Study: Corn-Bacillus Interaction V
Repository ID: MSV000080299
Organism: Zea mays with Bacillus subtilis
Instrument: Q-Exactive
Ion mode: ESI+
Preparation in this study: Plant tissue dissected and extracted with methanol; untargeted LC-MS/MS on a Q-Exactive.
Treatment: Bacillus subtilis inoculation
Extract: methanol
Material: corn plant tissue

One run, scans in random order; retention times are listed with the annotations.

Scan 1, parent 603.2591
strong (>30%): 177.0547 [C10H9O3+]
medium (5-30%): 145.0284 [C9H5O2+] 178.0579 265.1542 [C14H21N2O3+]
weak (<5%): 147.0443 177.0334 248.1286 [C14H18NO3+] 266.1581 347.0979 586.1890
Assignment: Ion C30H39N2O11+, likely [M+H]+ of C30H38N2O11; structure open. Confidence 0.97. RT = 2.5 min.
Possible structures for C30H38N2O11 [M+H]+ (probability): COc1cc(C=CC(=O)NCCCCNC(=O)C=Cc2ccc(OC3OC(CO)C(O)C(O)C3O)c(OC)c2)ccc1O (in silico) (16%); none of these (84%)

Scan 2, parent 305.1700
strong (>30%): 100.0757 [C5H10NO+] 146.0812 [C6H12NO3+] 259.1653 [C12H23N2O4+ (CH2O2 lost)]
medium (5-30%): 84.0809 [C5H10N+] 86.0965 [C5H12N+] 127.0392 [C6H7O3+] 215.1392 [C10H19N2O3+ (C3H6O3 lost)] 243.1704 [C12H23N2O3+ (CH2O3 lost)] 261.0554 305.1712 [C13H25N2O6+ (precursor)]
Assignment: Ion C13H25N2O6+, likely [M+H]+ of C13H24N2O6; structure open. Class: Carboxylic acids and derivatives. Confidence 0.96. RT = 1.1 min

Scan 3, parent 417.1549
strong (>30%): 167.0703 [C9H11O3+]
medium (5-30%): 168.0737 173.0598 [C11H9O2+] 181.0495 [C9H9O4+] 205.0863 [C12H13O3+] 233.0808 [C13H13O4+] 387.1434 [C21H23O7+ (CH2O lost)] 417.1544 [C22H25O8+ (precursor)]
weak (<5%): 145.0648 [C10H9O+] 330.1095
Assignment: Composition C22H25O8+; not identified further. Confidence 0.99. RT = 2.8 min.
Possible structures for C22H26O9 [M+H-H2O]+ (probability): Ciwujiatone, COc1cc(C(=O)C2COC(c3cc(OC)c(O)c(OC)c3)C2CO)cc(OC)c1O (31%); none of these (69%)

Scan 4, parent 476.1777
strong (>30%): 161.0597 [C10H9O2+] 193.0859 [C11H13O3+]
medium (5-30%): 85.0285 [C4H5O2+] 91.0542 [C7H7+] 97.0285 [C5H5O2+] 105.0700 [C8H9+] 127.0390 [C6H7O3+] 133.0648 [C9H9O+] 145.0495 [C6H9O4+] 281.1015 [C14H17O6+]
Assignment: Ion C20H30NO12+, likely [M+NH4]+ of C20H26O12; structure open. Confidence 0.96. RT = 2.0 min.
Possible structures for C20H26O12 [M+NH4]+ (probability): COc1cc(C=CCO)cc(OC)c1OC1OC(COC(=O)CC(=O)O)C(O)C(O)C1O (in silico) (20%); none of these (80%)

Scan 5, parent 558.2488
strong (>30%): 76.0218 [C2H6NS+] 109.1013 [C8H13+] 162.0243 [C8H6N2S+•] 179.0485 187.1483 [C14H19+] 213.1277 [C15H17O+] 215.1434 [C15H19O+] 231.1381 [C15H19O2+] 233.1539 [C15H21O2+] 265.1252 [C15H21O2S+]
Assignment: Ion C25H40N3O9S+, likely [M+H]+ of C25H39N3O9S; structure open. Confidence 0.93. RT = 3.0 min

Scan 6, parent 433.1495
strong (>30%): 167.0703 [C9H11O3+] 181.0495 [C9H9O4+] 387.1439 [C21H23O7+ (CH2O2 lost)]
medium (5-30%): 107.0491 [C7H7O+] 168.0737 201.0546 [C12H9O3+] 205.0859 [C12H13O3+] 209.0806 [C11H13O4+] 233.0806 [C13H13O4+] 388.1487
Assignment: Ion C22H25O9+, likely [M+H]+ of C22H24O9; structure open. Confidence 0.95. RT = 3.0 min.
Possible structures for C22H24O9 [M+H]+ (probability): COc1cc(CC2C(=O)OCC2C(=O)c2cc(OC)c(O)c(OC)c2)cc(OC)c1O (in silico) (8%); COc1cc(C2OC(=O)C3C(c4cc(OC)c(O)c(OC)c4)OCC23)cc(OC)c1O (in silico) (4%); COc1cc(CC2COC(=O)C2C(=O)c2cc(OC)c(O)c(OC)c2)cc(OC)c1O (in silico) (3%); none of these (85%)

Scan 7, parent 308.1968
strong (>30%): 86.0966 [C5H12N+] 163.0391 [C9H7O3+] 220.0969 [C12H14NO3+ (C4H12N2 lost)] 291.1692 [C16H23N2O3+ (NH3 lost)] 308.1959 [C16H26N3O3+ (precursor)]
medium (5-30%): 88.9527 136.0756 [C8H10NO+] 147.0441 [C9H7O2+] 177.0549 [C10H9O3+] 268.0128
Assignment: Ion C16H26N3O3+, likely [M+H]+ of C16H25N3O3; structure open. Confidence 0.97. RT = 2.4 min.
Possible structures for C16H25N3O3 [M+H]+ (probability): N-caffeoylspermidine, NCCCCNCCCNC(=O)C=Cc1ccc(O)c(O)c1 (13%); NCCCNCCCCNC(=O)C=Cc1ccc(O)c(O)c1 (in silico) (3%); none of these (84%)

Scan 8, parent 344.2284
strong (>30%): 86.0966 89.0598 [C4H9O2+] 133.0861 [C6H13O3+] 327.2013 [C14H31O8+ (NH3 lost)]
medium (5-30%): 116.0706 130.0864 147.0444 [C9H7O2+] 177.1122 [C8H17O4+] 187.1078 328.2046
Assignment: Composition C14H34NO8+; not identified further. Confidence 1.00. RT = 1.8 min

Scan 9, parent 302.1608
strong (>30%): 85.0285 [C4H5O2+] 86.0965 127.0390 [C6H7O3+] 143.1180 145.0497 [C6H9O4+]
medium (5-30%): 97.0285 [C5H5O2+] 105.0710 [C8H9+] 109.0285 [C6H5O2+] 132.1037 163.0624 [C9H9NO2+•]
Assignment: Composition C14H24NO6+; not identified further. Class: Organooxygen compounds. Confidence 1.00. RT = 2.2 min

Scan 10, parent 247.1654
strong (>30%): 86.0966 [C5H12N+] 134.0812 [C5H12NO3+]
medium (5-30%): 85.0286 [C4H5O2+] 87.0998 116.0707 [C5H10NO2+] 124.0869 135.0848 144.0656 [C6H10NO3+] 188.0706 229.1549 [C11H21N2O3+ (H2O lost)]
Assignment: Ion C11H23N2O4+, likely [M+H]+ of C11H22N2O4; structure open. Confidence 0.97. RT = 1.0 min.
Possible structures for C11H22N2O4 [M+H]+ (probability): CCC(C)C(N)C(=O)NC(C(=O)OC)C(C)O (in silico) (10%); none of these (90%)

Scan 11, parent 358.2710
strong (>30%): 86.0965 [C5H12N+] 185.1649 [C10H21N2O+]
medium (5-30%): 85.0287 [C4H5O2+] 91.0543 [C7H7+] 127.0405 146.1176 [C7H16NO2+] 147.0441 [C9H7O2+] 204.1022 211.1118 213.1601 [C11H21N2O2+]
Assignment: Ion C18H36N3O4+, likely [M+H]+ of C18H35N3O4; structure open. Confidence 0.98. RT = 3.0 min

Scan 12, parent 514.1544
strong (>30%): 162.0550 [C9H8NO2+] 190.0497 [C10H8NO3+]
medium (5-30%): 109.0285 [C6H5O2+] 127.0389 [C6H7O3+] 163.0585 208.0604 [C10H10NO4+] 232.0707 305.0623
weak (<5%): 147.0436 [C9H7O2+] 334.0911 [C16H16NO7+]
Assignment: Composition C22H28NO13+; not identified further. Confidence 0.97. RT = 2.6 min

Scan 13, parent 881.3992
strong (>30%): 177.0546 [C10H9O3+] 265.1543 [C14H21N2O3+]
medium (5-30%): 145.0284 [C9H5O2+] 162.0550 [C9H8NO2+] 178.0581 266.1576 441.2017 [C24H29N2O6+] 442.2056
weak (<5%): 146.0600 [C9H8NO+] 248.1283 [C14H18NO3+]
Assignment: Composition C48H57N4O12+; not identified further. Class: Cinnamic acids and derivatives. Confidence 0.97. RT = 3.2 min.
Possible structures for C24H28N2O6 [2M+H]+ (probability): Diferuloyl putrescine, COc1cc(C=CC(=O)NCCCCNC(=O)C=Cc2ccc(O)c(OC)c2)ccc1O (30%); none of these (70%)

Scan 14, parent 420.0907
strong (>30%): 376.1004 [C16H19NNaO8+ (CO2 lost)] 420.0898 [C17H19NNaO10+ (precursor)]
medium (5-30%): 154.0285 172.0369 [C8H7NNaO2+] 196.0635 224.0557 [C10H10NO5+] 245.0633 [C8H14NaO7+] 334.0895 [C14H17NNaO7+ (C3H2O3 lost)] 377.1043
weak (<5%): 379.1008
Assignment: Ion C17H19NNaO10+, likely [M+Na]+ of C17H19NO10; structure open. Confidence 0.94. RT = 1.9 min.
Possible structures for C17H19NO10 [M+Na]+ (probability): O=C(O)CC(=O)OCC1OC(OC2C(O)=Nc3ccccc32)C(O)C(O)C1O (in silico) (11%); O=C(O)CC(=O)OCC1OC(Oc2cc3cc[nH]c3cc2O)C(O)C(O)C1O (11%); none of these (78%)

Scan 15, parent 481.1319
strong (>30%): 437.1421 [C19H26NaO10+ (CO2 lost)] 481.1314 [C20H26NaO12+ (precursor)]
medium (5-30%): 110.0714 156.0771 232.0706 [C11H13NaO4+•] 233.0780 [C11H14NaO4+] 271.0424 [C9H12NaO8+] 321.0942 [C14H18NaO7+] 395.1321 [C17H24NaO9+ (C3H2O3 lost)] 438.1453
Assignment: Ion C20H26NaO12+, likely [M+Na]+ of C20H26O12; structure open. Confidence 0.97. RT = 2.0 min.
Possible structures for C20H26O12 [M+Na]+ (probability): COc1cc(C=CCO)cc(OC)c1OC1OC(COC(=O)CC(=O)O)C(O)C(O)C1O (in silico) (19%); none of these (81%)

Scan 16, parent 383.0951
strong (>30%): 185.0421 [C6H10NaO5+] 221.0421 [C9H10NaO5+] 383.0944 [C15H20NaO10+ (precursor)]
medium (5-30%): 185.1202 213.1264 223.0968 [C12H15O4+] 282.0313 339.1688
weak (<5%): 85.0292 [C4H5O2+] 219.0197
Assignment: Ion C15H20NaO10+, likely [M+Na]+ of C15H20O10; structure open. Confidence 0.93. RT = 1.4 min

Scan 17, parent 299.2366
strong (>30%): 81.0701 [C6H9+] 85.0649 [C5H9O+] 147.1170 [C11H15+] 159.1168 [C12H15+] 161.1325 [C12H17+] 281.2259 [C21H29+ (H2O lost)] 299.2410
medium (5-30%): 109.0285 109.1012 [C8H13+] 282.2289
Assignment: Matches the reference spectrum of pregnenolone. Formula C21H32O2, ion [M+H-H2O]+, structure CC(=O)C1CCC2C3CC=C4CC(O)CCC4(C)C3CCC12C. RT = 3.6 min

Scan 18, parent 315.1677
strong (>30%): 315.1671 [C16H24N2NaO3+ (precursor)]
medium (5-30%): 86.0966 [C5H12N+] 109.0285 [C6H5O2+] 162.0554 [C9H8NO2+]
weak (<5%): 81.0341 [C5H5O+] 85.0292 [C4H5O2+] 143.1195 146.1192 147.0460 232.9299
Assignment: Ion C16H24N2NaO3+, likely [M+Na]+ of C16H24N2O3; structure open. Another ion of the same compound would help confirm this. Confidence 0.92. RT = 2.8 min

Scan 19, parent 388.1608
strong (>30%): 85.0285 [C4H5O2+] 97.0285 [C5H5O2+] 105.0183 [C3H5O4+] 109.0285 [C6H5O2+] 127.0390 [C6H7O3+] 145.0496 [C6H9O4+] 231.0500 [C9H11O7+]
medium (5-30%): 87.0077 [C3H3O3+] 99.0441 [C5H7O2+] 159.0289 [C6H7O5+]
Assignment: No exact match. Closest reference: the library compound, Cc1cc(OC2OC(COC(=O)CC(=O)O)C(O)C(O)C2O)c(C(C)C)cc1O ([M+NH4]+ 432.1864), shifted by -44.0262 (-C2H4O). Likely C17H22O9, observed as [M+NH4]+. The formula is firmer than the structure. RT = 2.7 min

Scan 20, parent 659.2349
strong (>30%): 181.0496 [C9H9O4+]
medium (5-30%): 167.0704 [C9H11O3+] 182.0530 207.0656 [C11H11O4+] 233.0807 [C13H13O4+] 235.0967 [C13H15O4+] 279.0856 [C14H15O6+] 385.1280 [C21H21O7+] 415.1387 [C22H23O8+] 416.1422
Assignment: Ion C33H39O14+, likely [M+H]+ of C33H38O14; structure open. Confidence 0.96. RT = 3.4 min

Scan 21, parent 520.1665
strong (>30%): 178.0500 [C9H8NO3+]
medium (5-30%): 85.0285 [C4H5O2+] 127.0392 [C6H7O3+] 131.0493 [C9H7O+] 145.0496 [C6H9O4+] 150.0552 [C8H8NO2+] 179.0535 196.0607 [C9H10NO4+]
weak (<5%): 147.0440 [C9H7O2+] 163.0756 [C10H11O2+]
Assignment: Ion C21H30NO14+, likely [M+H]+ of C21H29NO14; structure open. Confidence 0.96. RT = 1.8 min

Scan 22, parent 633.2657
strong (>30%): 177.0546 [C10H9O3+] 207.0652 [C11H11O4+] 265.1543 [C14H21N2O3+]
medium (5-30%): 145.0284 [C9H5O2+] 147.0443 [C9H7O2+] 175.0391 [C10H7O3+] 178.0581 208.0691 248.1278 [C14H18NO3+] 633.2623 [C31H41N2O12+ (precursor)]
Assignment: Ion C31H41N2O12+, likely [M+H]+ of C31H40N2O12; structure open. Confidence 0.99. RT = 2.5 min

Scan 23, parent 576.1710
strong (>30%): 175.0390 [C10H7O3+] 207.0653 [C11H11O4+]
medium (5-30%): 89.0598 [C4H9O2+] 119.0492 [C8H7O+] 147.0442 [C9H7O2+] 162.0551 [C9H8NO2+] 208.0697 213.1275 [C15H17O+] 231.1380 [C15H19O2+]
weak (<5%): 133.0859 [C6H13O3+]
Assignment: Composition C27H30NO13+; not identified further. Confidence 0.97. RT = 3.0 min

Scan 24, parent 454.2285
strong (>30%): 159.1017 [C8H15O3+] 243.1590 [C13H23O4+]
medium (5-30%): 85.0649 [C5H9O+] 103.0763 [C5H11O2+] 109.1024 131.0703 [C6H11O3+] 147.0459 160.1048 177.0551 [C10H9O3+] 413.2730
Assignment: Ion C19H36NO11+, likely [M+NH4]+ of C19H32O11; structure open. Confidence 0.94. RT = 3.6 min

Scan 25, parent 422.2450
strong (>30%): 86.0965 [C5H12N+] 131.0492 [C9H7O+] 147.0441 [C9H7O2+] 188.1070 [C12H14NO+] 204.1021 [C12H14NO2+] 276.2066 [C16H26N3O+] 422.2439 [C25H32N3O3+ (precursor)]
medium (5-30%): 203.1176 [C12H15N2O+] 259.1800 [C16H23N2O+] 274.1911 [C16H24N3O+]
Assignment: Composition C25H32N3O3+; not identified further. Confidence 0.99. RT = 3.0 min

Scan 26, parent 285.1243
strong (>30%): 86.0965 [C5H12N+] 126.0927 130.0866 [C6H12NO2+] 285.1240 [C11H22N2NaO3S+ (precursor)]
medium (5-30%): 84.0451 [C4H6NO+] 85.0291 [C4H5O2+] 110.0723 116.0720 129.1034 170.0942
Assignment: Ion C11H22N2NaO3S+, likely [M+Na]+ of C11H22N2O3S; structure open. Another ion of the same compound would help confirm this. Confidence 0.92. RT = 1.9 min

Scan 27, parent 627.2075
strong (>30%): 181.0494 [C9H9O4+] 191.0702 [C11H11O3+]
medium (5-30%): 131.0491 [C9H7O+] 151.0390 [C8H7O3+] 163.0754 [C10H11O2+] 165.0547 [C9H9O3+] 208.0728 [C11H12O4+•] 213.1270 225.0760 [C11H13O5+] 226.0833 [C11H14O5+•]
Assignment: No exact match. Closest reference: HDPP-syringaresinol, COc1cc(C(=O)C(CO)Oc2c(OC)cc(C3OCC4C(c5cc(OC)c(O)c(OC)c5)OCC34)cc2OC)cc(OC)c1O ([M+H]+ 643.2385), shifted by -16.0313 (-CH4). So [M+H]+ of C32H34O13. Treat the relationship as a lead only. RT = 3.7 min

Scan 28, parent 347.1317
strong (>30%): 301.1252 [C12H22NaO7+ (CH2O2 lost)] 347.1310 [C13H24NaO9+ (precursor)]
medium (5-30%): 185.0424 [C6H10NaO5+] 185.0786 [C7H14NaO4+] 203.0527 [C6H12NaO6+] 285.1306 [C12H22NaO6+ (CH2O3 lost)] 302.1287
weak (<5%): 167.0704 [C9H11O3+] 168.0294 186.0165
Assignment: Ion C13H24NaO9+, likely [M+Na]+ of C13H24O9; structure open. Confidence 0.98. RT = 1.0 min

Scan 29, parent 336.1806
strong (>30%): 213.1274 [C15H17O+] 231.1380 [C15H19O2+]
medium (5-30%): 143.0856 [C11H11+] 146.0600 [C9H8NO+] 185.1324 [C14H17+] 214.1308 232.1413
weak (<5%): 105.0335 157.1012 [C12H13+] 174.0551
Assignment: Composition C18H26NO5+; not identified further. Confidence 1.00. RT = 3.2 min

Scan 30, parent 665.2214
strong (>30%): 440.1441 441.1479 665.2196 [C33H38NaO13+ (precursor)]
medium (5-30%): 217.0472 [C10H10NaO4+] 231.0624 [C11H12NaO4+] 371.1101 401.1208 425.1204
weak (<5%): 177.0534 442.1499
Assignment: Ion C33H38NaO13+, likely [M+Na]+ of C33H38O13; structure open. Class: Furanoid lignans. Confidence 0.98. RT = 3.6 min.
Possible structures for C33H38O13 [M+Na]+ (probability): HDPP-syringaresinol, COc1cc(C(=O)C(CO)Oc2c(OC)cc(C3OCC4C(c5cc(OC)c(O)c(OC)c5)OCC34)cc2OC)cc(OC)c1O (in silico) (23%); none of these (77%)

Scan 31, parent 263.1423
strong (>30%): 164.0741 [C6H14NO2S+ (C5H9NO lost)]
medium (5-30%): 104.0529 [C4H10NS+] 116.0707 [C5H10NO2+] 120.0808 [C8H10N+] 147.0475 [C6H11O2S+] 155.1179 [C8H15N2O+] 165.0776 263.1417 [C11H23N2O3S+ (precursor)]
weak (<5%): 177.0548 203.1215
Assignment: Ion C11H23N2O3S+, likely [M+H]+ of C11H22N2O3S; structure open. Class: Carboxylic acids and derivatives. Confidence 0.99. RT = 1.8 min.
Possible structures for C11H22N2O3S [M+H]+ (probability): COC(=O)C(CCSC)NC(=O)C(N)C(C)C (in silico) (19%); none of these (81%)

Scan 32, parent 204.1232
strong (>30%): 118.0863 [C5H12NO2+ (C4H6O2 lost)] 158.1177 [C8H16NO2+ (CH2O2 lost)]
medium (5-30%): 86.0966 [C5H12N+] 87.0442 [C4H7O2+] 116.0707 [C5H10NO2+ (C4H8O2 lost)] 139.9821 140.1089 146.0601 188.0736 204.1258
Assignment: Composition C9H18NO4+; not identified further. Confidence 1.00. RT = 1.5 min

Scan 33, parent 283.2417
strong (>30%): 283.2417 [C21H31+ (precursor)]
medium (5-30%): 81.0700 [C6H9+] 97.1013 [C7H13+] 123.1168 [C9H15+] 133.1013 [C10H13+] 147.1167 [C11H15+] 159.1169 [C12H15+] 173.1324 [C13H17+] 187.1480 [C14H19+ (C7H12 lost)] 201.1639 [C15H21+ (C6H10 lost)]
Assignment: Composition C21H31+; not identified further. Confidence 0.95. RT = 3.3 min.
Possible structures for C21H34O2 [M+H-2H2O]+ (probability): C=CC1CCC2C3C(O)CC4CC(O)CCC4(C)C3CCC12C (16%); C=CC1CCC2C3CCC4CC(O)CCC4(C)C3CC(O)C12C (9%); none of these (75%)

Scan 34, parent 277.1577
strong (>30%): 86.0965 [C5H12N+] 120.0808 [C8H10N+] 164.0740 [C6H14NO2S+]
medium (5-30%): 104.0528 [C4H10NS+] 147.0474 [C6H11O2S+] 165.0777 169.1335 [C9H17N2O+] 177.0547 277.1574 [C12H25N2O3S+ (precursor)]
weak (<5%): 144.0655 [C6H10NO3+]
Assignment: Ion C12H25N2O3S+, likely [M+H]+ of C12H24N2O3S; structure open. Class: Carboxylic acids and derivatives. Confidence 0.97. RT = 2.3 min.
Possible structures for C12H24N2O3S [M+H]+ (probability): COC(=O)C(CCSC)NC(=O)C(N)CC(C)C (in silico) (12%); none of these (88%)

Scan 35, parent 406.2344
strong (>30%): 86.0965 [C5H12N+] 169.1336 [C9H17N2O+] 213.1598 [C11H21N2O2+]
medium (5-30%): 100.0757 [C5H10NO+] 112.1121 [C7H14N+] 126.1277 [C8H16N+] 127.0866 [C6H11N2O+] 197.1286 [C10H17N2O2+] 214.1632 241.1547 [C12H21N2O3+]
Assignment: Ion C21H32N3O5+, likely [M+H]+ of C21H31N3O5; structure open. Confidence 0.95. RT = 2.9 min

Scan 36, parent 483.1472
strong (>30%): 321.0940 [C14H18NaO7+] 483.1475 [C20H28NaO12+ (precursor)]
medium (5-30%): 86.0956 169.1336 185.0419 [C6H10NaO5+] 203.0524 [C6H12NaO6+] 272.1605 322.0973
weak (<5%): 189.0270 197.1280
Assignment: Ion C20H28NaO12+, likely [M+Na]+ of C20H28O12; structure open. Confidence 0.94. RT = 2.1 min.
Possible structures for C20H28O12 [M+Na]+ (probability): O=C(Cc1ccccc1)OCC1OC(OC2(CO)OC(CO)C(O)C2O)C(O)C(O)C1O (17%); O=C(Cc1ccccc1)OCC1OC(OC2OC(CO)C(O)C(O)C2O)C(O)C(O)C1O (5%); none of these (78%)

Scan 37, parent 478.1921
strong (>30%): 85.0285 [C4H5O2+] 91.0542 [C7H7+] 127.0389 [C6H7O3+] 137.0597 [C8H9O2+] 145.0495 [C6H9O4+] 263.0911 281.1014 [C14H17O6+]
medium (5-30%): 97.0284 [C5H5O2+] 109.0284 [C6H5O2+] 282.1049
Assignment: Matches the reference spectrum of 6-O-(Phenylacetyl)-alpha-D-glucopyranosyl alpha-D-glucopyranoside. Formula C20H28O12, ion [M+NH4]+, structure C(C(=O)OCC1OC(OC2OC(CO)C(O)C(O)C2O)C(O)C(O)C1O)c1ccccc1. Regioisomers cannot be ruled out by MS2. RT = 2.1 min
